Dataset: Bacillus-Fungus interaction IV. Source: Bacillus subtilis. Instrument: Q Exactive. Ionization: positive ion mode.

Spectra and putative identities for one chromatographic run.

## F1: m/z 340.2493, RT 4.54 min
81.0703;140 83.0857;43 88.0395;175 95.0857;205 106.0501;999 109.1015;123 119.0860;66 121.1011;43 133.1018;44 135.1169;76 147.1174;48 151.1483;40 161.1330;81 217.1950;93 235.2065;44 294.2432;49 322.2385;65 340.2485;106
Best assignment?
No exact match. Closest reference: FA 22:2 amide of serine ([M+H]+ 424.3421), shifted by -84.0939 (-C6H12). So [M+H]+ of C19H33NO4. Probably C6H12 fewer (shorter chain); the site is not known. The scaffold is a hypothesis.
Peak formulas, by exact mass: 81.0703 C6H9+ | 83.0857 C6H11+ | 88.0395 C3H6NO2+ | 95.0857 C7H11+ | 106.0501 C3H8NO3+ | 109.1015 C8H13+ | 119.0860 C9H11+ | 121.1011 C9H13+ | 133.1018 C10H13+ | 135.1169 C10H15+ | 147.1174 C11H15+ | 151.1483 C11H19+ | 161.1330 C12H17+ | 217.1950 C16H25+ | 235.2065 C16H27O+ | 322.2385 C19H32NO3+ (loss of H2O) | 340.2485 precursor

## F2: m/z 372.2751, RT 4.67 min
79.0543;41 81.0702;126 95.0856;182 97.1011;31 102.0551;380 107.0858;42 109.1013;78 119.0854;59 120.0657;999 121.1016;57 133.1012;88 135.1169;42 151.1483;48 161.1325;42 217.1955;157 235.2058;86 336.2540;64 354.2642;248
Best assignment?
Level 3: related to FA 13:1 amide of threonine, with +C3H6O (+58.0419 Da). Formula C20H37NO5, [M+H]+. The formula is firmer than the structure.
Peak formulas, by exact mass: 79.0543 C6H7+ | 81.0702 C6H9+ | 95.0856 C7H11+ | 97.1011 C7H13+ | 102.0551 C4H8NO2+ | 107.0858 C8H11+ | 109.1013 C8H13+ | 120.0657 C4H10NO3+ | 121.1016 C9H13+ | 133.1012 C10H13+ | 135.1169 C10H15+ | 235.2058 C16H27O+ | 354.2642 C20H36NO4+ (loss of H2O)

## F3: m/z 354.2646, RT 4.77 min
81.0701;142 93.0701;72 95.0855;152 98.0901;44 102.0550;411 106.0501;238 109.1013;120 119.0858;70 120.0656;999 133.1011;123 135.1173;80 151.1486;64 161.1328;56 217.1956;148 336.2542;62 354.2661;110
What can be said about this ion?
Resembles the [M+H]+ spectrum of FA 16:1 amide of threonine (m/z 356.2795); the precursor differs by -H2. Formula C20H35NO4, [M+H]+. Likely change: two fewer hydrogens (one more ring or double bond). The link is tentative.
Peak formulas, by exact mass: 81.0701 C6H9+ | 93.0701 C7H9+ | 95.0855 C7H11+ | 102.0550 C4H8NO2+ | 109.1013 C8H13+ | 119.0858 C9H11+ | 120.0656 C4H10NO3+ | 133.1011 C10H13+ | 135.1173 C10H15+ | 151.1486 C11H19+ | 161.1328 C12H17+ | 217.1956 C16H25+ | 336.2542 C20H34NO3+ (loss of H2O) | 354.2661 precursor

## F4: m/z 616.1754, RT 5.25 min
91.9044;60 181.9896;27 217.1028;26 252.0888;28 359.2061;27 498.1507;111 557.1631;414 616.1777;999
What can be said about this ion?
No annotation.

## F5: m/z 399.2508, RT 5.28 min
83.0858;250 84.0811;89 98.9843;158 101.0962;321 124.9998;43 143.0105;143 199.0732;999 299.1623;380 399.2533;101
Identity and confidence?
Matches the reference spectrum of Tri(butoxyethyl)phosphate. Formula C18H39O7P, ion [M+H]+, structure CCCCOCCOP(=O)(OCCOCCCC)OCCOCCCC. No standard was run, so an isomer is possible.
Peak formulas, by exact mass: 83.0858 C6H11+ | 98.9843 H4O4P+ | 101.0962 C6H13O+ | 124.9998 C2H6O4P+ | 143.0105 C2H8O5P+ | 199.0732 C6H16O5P+ | 299.1623 C12H28O6P+ | 399.2533 precursor

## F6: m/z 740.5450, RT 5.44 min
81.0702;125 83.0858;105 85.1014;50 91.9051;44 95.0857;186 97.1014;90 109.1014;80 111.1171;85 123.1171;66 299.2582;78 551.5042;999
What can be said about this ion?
PG 32:0, C38H75O10P, [M+NH4]+; phosphatidylglycerol (or its isomer BMP) by its class-specific fragments. Only the total of carbons and double bonds is known.
Peak formulas, by exact mass: 81.0702 C6H9+ | 83.0858 C6H11+ | 85.1014 C6H13+ | 95.0857 C7H11+ | 97.1014 C7H13+ | 109.1014 C8H13+ | 111.1171 C8H15+ | 123.1171 C9H15+ | 299.2582 C18H35O3+ | 551.5042 C35H67O4+

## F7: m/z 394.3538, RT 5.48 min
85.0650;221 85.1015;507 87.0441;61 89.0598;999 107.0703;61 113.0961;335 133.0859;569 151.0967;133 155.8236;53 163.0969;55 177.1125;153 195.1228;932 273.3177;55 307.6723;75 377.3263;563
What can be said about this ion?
Likely formula C21H44O5 ([M+NH4]+, ion C21H48NO5+). Likely class: Organooxygen compounds. Confidence 0.97.
Ranked candidates for C21H44O5 [M+NH4]+: 2-[2-[2-(2-tridecoxyethoxy)ethoxy]ethoxy]ethanol, CCCCCCCCCCCCCOCCOCCOCCOCCO 0.39 | 2-[2-[2-[2-(11-methyldodecoxy)ethoxy]ethoxy]ethoxy]ethanol, CC(C)CCCCCCCCCCOCCOCCOCCOCCO 0.11 | CCCCCCCCCC(C)CCOCCOCCOCCOCCO (in silico) 0.03 | something else 0.47
Peak formulas, by exact mass: 85.0650 C5H9O+ | 85.1015 C6H13+ | 87.0441 C4H7O2+ | 107.0703 C4H11O3+ | 113.0961 C7H13O+ | 151.0967 C6H15O4+ | 163.0969 C7H15O4+ | 195.1228 C8H19O5+ | 377.3263 C21H45O5+ (loss of NH3)

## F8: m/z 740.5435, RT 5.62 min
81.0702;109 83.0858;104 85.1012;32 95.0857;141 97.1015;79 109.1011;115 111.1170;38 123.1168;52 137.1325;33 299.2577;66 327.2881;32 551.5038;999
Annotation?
Lipid: PG 32:0 (C38H75O10P, [M+NH4]+).
Peak formulas, by exact mass: 81.0702 C6H9+ | 83.0858 C6H11+ | 95.0857 C7H11+ | 97.1015 C7H13+ | 109.1011 C8H13+ | 123.1168 C9H15+ | 299.2577 C18H35O3+ | 551.5038 C35H67O4+
